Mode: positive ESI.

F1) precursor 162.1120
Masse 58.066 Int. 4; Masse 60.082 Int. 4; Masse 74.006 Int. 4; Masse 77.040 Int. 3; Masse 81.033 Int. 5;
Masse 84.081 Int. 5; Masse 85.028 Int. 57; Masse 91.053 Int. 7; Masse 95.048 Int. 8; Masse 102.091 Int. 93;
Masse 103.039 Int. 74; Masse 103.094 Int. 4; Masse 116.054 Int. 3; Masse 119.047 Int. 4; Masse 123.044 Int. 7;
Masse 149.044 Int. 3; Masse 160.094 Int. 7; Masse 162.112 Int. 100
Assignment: Composition C7H16NO3+; not identified further. (p = 1.00). Retention 14 s.
Assigned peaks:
  162.112 = precursor
  103.039 = C4H7O3+ (loss of C3H9N)
  102.091 = C5H12NO+ (loss of C2H4O2)
  95.048 = C6H7O+ (loss of CH9NO2)
  85.028 = C4H5O2+ (loss of C3H11NO)
  84.081 = C5H10N+ (loss of C2H6O3)
  81.033 = C5H5O+ (loss of C2H11NO2)

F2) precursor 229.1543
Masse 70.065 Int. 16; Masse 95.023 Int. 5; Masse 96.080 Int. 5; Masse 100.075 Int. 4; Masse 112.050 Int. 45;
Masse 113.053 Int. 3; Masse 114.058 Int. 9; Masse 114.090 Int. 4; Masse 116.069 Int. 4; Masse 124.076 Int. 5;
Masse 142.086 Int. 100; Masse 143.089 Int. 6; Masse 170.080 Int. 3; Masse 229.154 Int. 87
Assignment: Composition C11H21N2O3+; not identified further. (p = 0.91). Retention 14 s.
Assigned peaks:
  229.154 = precursor
  142.086 = C7H12NO2+ (loss of C4H9NO)
  124.076 = C7H10NO+
  116.069 = C5H10NO2+
  114.090 = C6H12NO+
  96.080 = C6H10N+
  95.023 = C4H3N2O+
  70.065 = C4H8N+
Possible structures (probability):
  Tmap, CC(C(=O)N1CCCC1C(=O)[O-])[N+](C)(C)C as [M]+ 43%
  C[N+](C)(C)CCC(=O)N1CCCC1C(=O)O as [M]+ (in silico) 5%
  other 52%

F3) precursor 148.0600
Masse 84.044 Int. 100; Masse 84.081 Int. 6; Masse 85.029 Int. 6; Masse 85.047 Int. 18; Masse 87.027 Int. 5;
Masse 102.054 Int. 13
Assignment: [M+H]+ of C5H9NO4: glutamic acid, NC(CCC(=O)O)C(=O)O. Class: Carboxylic acids and derivatives. (p = 0.97). Retention 17 s.
Assigned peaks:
  102.054 = C4H8NO2+ (loss of CH2O2)
  85.029 = C4H5O2+ (loss of CH5NO2)
  84.044 = C4H6NO+ (loss of CH2O2 + H2O)
Possible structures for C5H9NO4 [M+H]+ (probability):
  glutamic acid, NC(CCC(=O)O)C(=O)O 97%
  other 3%

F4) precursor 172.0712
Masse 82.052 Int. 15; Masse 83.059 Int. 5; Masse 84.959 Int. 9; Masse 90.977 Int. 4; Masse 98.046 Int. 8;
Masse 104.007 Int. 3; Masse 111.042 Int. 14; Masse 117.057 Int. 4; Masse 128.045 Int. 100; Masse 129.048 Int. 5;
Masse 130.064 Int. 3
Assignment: [M+H]+ of C6H9N3O3: Metronidazole, Cc1ncc([N+](=O)[O-])n1CCO. Class: Azoles. (p = 0.92). Retention 38 s.
Assigned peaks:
  128.045 = C4H6N3O2+ (loss of C2H4O)
  111.042 = C4H5N3O+•
Possible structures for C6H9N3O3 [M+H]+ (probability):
  Metronidazole, Cc1ncc([N+](=O)[O-])n1CCO 92%
  other 8%

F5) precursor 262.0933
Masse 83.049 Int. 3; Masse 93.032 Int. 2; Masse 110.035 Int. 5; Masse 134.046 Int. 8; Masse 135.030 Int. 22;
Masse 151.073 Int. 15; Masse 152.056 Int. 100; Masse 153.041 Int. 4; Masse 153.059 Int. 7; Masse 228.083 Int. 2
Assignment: Likely formula C11H11N5O3 ([M+H]+, ion C11H12N5O3+). (p = 0.74). Retention 45 s.
Assigned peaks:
  152.056 = C5H6N5O+
  151.073 = C7H9N3O+•
  135.030 = C5H3N4O+
  134.046 = C5H4N5+
  110.035 = C4H4N3O+

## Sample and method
Species: Homo sapiens
MS platform: maXis
Preparation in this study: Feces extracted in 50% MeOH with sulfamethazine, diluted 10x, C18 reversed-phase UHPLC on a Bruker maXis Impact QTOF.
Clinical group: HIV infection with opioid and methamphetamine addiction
Material: feces
Extract: 50% methanol
Treatment: no buffer
Method: C18 RP-UHPLC, Bruker maXis Impact
Title: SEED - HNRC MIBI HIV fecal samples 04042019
